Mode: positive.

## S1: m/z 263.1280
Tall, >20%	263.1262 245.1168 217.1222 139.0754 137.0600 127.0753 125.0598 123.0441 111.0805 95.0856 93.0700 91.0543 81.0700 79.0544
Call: Precursor ion composition C15H19O4+; no structure assigned. Observed at 175 s.
Fragment ions: 263.1262: C15H19O4+ (precursor) | 245.1168: C15H17O3+ | 217.1222: C14H17O2+ | 139.0754: C8H11O2+ | 137.0600: C8H9O2+ | 127.0753: C7H11O2+ | 125.0598: C7H9O2+ | 123.0441: C7H7O2+ | 111.0805: C7H11O+ | 95.0856: C7H11+ | 93.0700: C7H9+ | 91.0543: C7H7+ | 81.0700: C6H9+ | 79.0544: C6H7+

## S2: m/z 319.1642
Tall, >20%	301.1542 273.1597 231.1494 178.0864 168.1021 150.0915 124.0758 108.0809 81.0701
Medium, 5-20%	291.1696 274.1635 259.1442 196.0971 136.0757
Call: Ion C17H23N2O4+, likely [M+H]+ of C17H22N2O4; structure open. Observed at 180 s.
Fragment ions: 301.1542: C17H21N2O3+ | 291.1696: C16H23N2O3+ | 273.1597: C16H21N2O2+ | 259.1442: C15H19N2O2+ | 231.1494: C14H19N2O+ | 196.0971: C10H14NO3+ | 178.0864: C10H12NO2+ | 168.1021: C9H14NO2+ | 150.0915: C9H12NO+ | 136.0757: C8H10NO+ | 124.0758: C7H10NO+ | 108.0809: C7H10N+ | 81.0701: C6H9+

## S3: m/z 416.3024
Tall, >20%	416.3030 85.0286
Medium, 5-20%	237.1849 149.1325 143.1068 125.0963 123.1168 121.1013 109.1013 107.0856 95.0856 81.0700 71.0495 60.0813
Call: acylcarnitine; CAR 15:1;O2; C22H41NO6; [M+H]+. The places of the oxygens and of any double bond are not determined. Observed at 180 s.
Fragment ions: 416.3030: C22H42NO6+ (precursor) | 237.1849: C15H25O2+ | 149.1325: C11H17+ | 143.1068: C8H15O2+ | 125.0963: C8H13O+ | 123.1168: C9H15+ | 109.1013: C8H13+ | 107.0856: C8H11+ | 95.0856: C7H11+ | 85.0286: C4H5O2+ | 81.0700: C6H9+ | 71.0495: C4H7O+ | 60.0813: C3H10N+

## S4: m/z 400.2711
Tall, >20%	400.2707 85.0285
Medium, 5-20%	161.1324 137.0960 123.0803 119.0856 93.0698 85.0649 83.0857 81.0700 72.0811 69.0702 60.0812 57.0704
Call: Lipid: CAR 14:2;O2 (C21H37NO6, [M+H]+). Only the carbons, unsaturation and extra oxygens of the chain are known. Observed at 175 s.
Fragment ions: 400.2707: C21H38NO6+ (precursor) | 161.1324: C12H17+ | 137.0960: C9H13O+ | 123.0803: C8H11O+ | 119.0856: C9H11+ | 93.0698: C7H9+ | 85.0649: C5H9O+ | 85.0285: C4H5O2+ | 83.0857: C6H11+ | 81.0700: C6H9+ | 72.0811: C4H10N+ | 69.0702: C5H9+ | 60.0812: C3H10N+ | 57.0704: C4H9+

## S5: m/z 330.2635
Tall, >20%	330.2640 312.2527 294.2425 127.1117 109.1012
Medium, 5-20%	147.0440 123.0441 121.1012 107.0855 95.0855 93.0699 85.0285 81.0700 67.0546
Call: Tentative composition C18H36NO4+. Observed at 179 s.
Fragment ions: 330.2640: C18H36NO4+ (precursor) | 312.2527: C18H34NO3+ | 294.2425: C18H32NO2+ | 127.1117: C8H15O+ | 123.0441: C7H7O2+ | 109.1012: C8H13+ | 107.0855: C8H11+ | 95.0855: C7H11+ | 93.0699: C7H9+ | 85.0285: C4H5O2+ | 81.0700: C6H9+ | 67.0546: C5H7+

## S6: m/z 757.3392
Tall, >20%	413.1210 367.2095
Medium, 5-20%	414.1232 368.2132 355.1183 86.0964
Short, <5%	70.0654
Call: Not annotated. Observed at 182 s.

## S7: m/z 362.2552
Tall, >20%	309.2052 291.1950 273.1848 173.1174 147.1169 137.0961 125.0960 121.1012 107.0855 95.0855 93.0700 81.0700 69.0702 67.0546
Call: Ion formula C18H36NO6+; adduct and structure open. Observed at 174 s.
Fragment ions: 309.2052: C18H29O4+ | 291.1950: C18H27O3+ | 273.1848: C18H25O2+ | 173.1174: C9H17O3+ | 147.1169: C11H15+ | 137.0961: C9H13O+ | 125.0960: C8H13O+ | 107.0855: C8H11+ | 95.0855: C7H11+ | 93.0700: C7H9+ | 81.0700: C6H9+ | 69.0702: C5H9+ | 67.0546: C5H7+

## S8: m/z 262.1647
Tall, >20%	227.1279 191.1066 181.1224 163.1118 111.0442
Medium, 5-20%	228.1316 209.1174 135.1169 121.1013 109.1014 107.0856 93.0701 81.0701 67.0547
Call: Ion formula C12H24NO5+; adduct and structure open. Observed at 182 s.
Fragment ions: 227.1279: C12H19O4+ | 209.1174: C12H17O3+ | 191.1066: C12H15O2+ | 181.1224: C11H17O2+ | 163.1118: C11H15O+ | 135.1169: C10H15+ | 111.0442: C6H7O2+ | 109.1014: C8H13+ | 107.0856: C8H11+ | 93.0701: C7H9+ | 81.0701: C6H9+ | 67.0547: C5H7+

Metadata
Organism: Mus musculus
Mass spectrometer: Q Exactive
Preparation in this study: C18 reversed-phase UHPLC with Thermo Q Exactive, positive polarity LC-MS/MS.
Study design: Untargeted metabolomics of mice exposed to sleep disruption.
Strain: C57BL/6N
Method: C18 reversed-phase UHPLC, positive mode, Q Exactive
Treatment: sleep disruption (group not specified)
Title: ONR MouseStudy
